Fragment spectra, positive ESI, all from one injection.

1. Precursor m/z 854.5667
67.0548	22	C5H7+
69.0703	13	C5H9+
71.0736	21
79.0547	18	C6H7+
81.0704	15	C6H9+
83.0859	8	C6H11+
86.0969	100	C5H12N+
91.0547	25	C7H7+
93.0701	12	C7H9+
95.0494	4	C6H7O+
95.0856	13	C7H11+
105.0701	9	C8H9+
109.1013	4	C8H13+
119.0855	8	C9H11+
124.9998	9
131.0853	4	C10H11+
146.9817	65	C2H5NaO4P+
184.0732	29
671.3879	4
671.5001	79
795.4900	42
854.5577	21
ID: Ion C48H82NNaO8P+, likely [M+Na]+ of C48H82NO8P; structure open. Likely class: Glycerophospholipids. Estimated probability 0.91. Elutes at 486 s.

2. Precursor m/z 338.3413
55.0550	37	C4H7+
57.0706	37	C4H9+
67.0548	16	C5H7+
69.0705	43	C5H9+
71.0862	24	C5H11+
81.0703	29	C6H9+
83.0860	40	C6H11+
93.0701	8	C7H9+
95.0859	32	C7H11+
97.1016	32	C7H13+
100.0761	6	C5H10NO+
107.0858	7	C8H11+
109.1014	15	C8H13+
111.1170	14	C8H15+
114.0913	7	C6H12NO+
121.1011	8	C9H13+
135.1173	12	C10H15+
149.1324	13	C11H17+
156.1388	6	C9H18NO+
303.3040	15	C22H39+ (loss of H2O + NH3)
321.3148	30	C22H41O+ (loss of NH3)
338.3412	100	precursor
ID: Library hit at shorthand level: FA 22:1 amide | C22H43NO | [M+H]+. Class: fatty acid amide. Elutes at 486 s.

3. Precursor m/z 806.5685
60.0814	6	C3H10N+
71.0735	4
86.0968	35	C5H12N+
98.9844	4
104.1072	2
124.9998	22	C2H6O4P+
146.9816	3
184.0732	100	C5H15NO4P+
ID: [M+H]+ of PC 38:6, C46H80NO8P. Estimated probability 0.99. Elutes at 487 s.

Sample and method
Instrument: Q Exactive
Preparation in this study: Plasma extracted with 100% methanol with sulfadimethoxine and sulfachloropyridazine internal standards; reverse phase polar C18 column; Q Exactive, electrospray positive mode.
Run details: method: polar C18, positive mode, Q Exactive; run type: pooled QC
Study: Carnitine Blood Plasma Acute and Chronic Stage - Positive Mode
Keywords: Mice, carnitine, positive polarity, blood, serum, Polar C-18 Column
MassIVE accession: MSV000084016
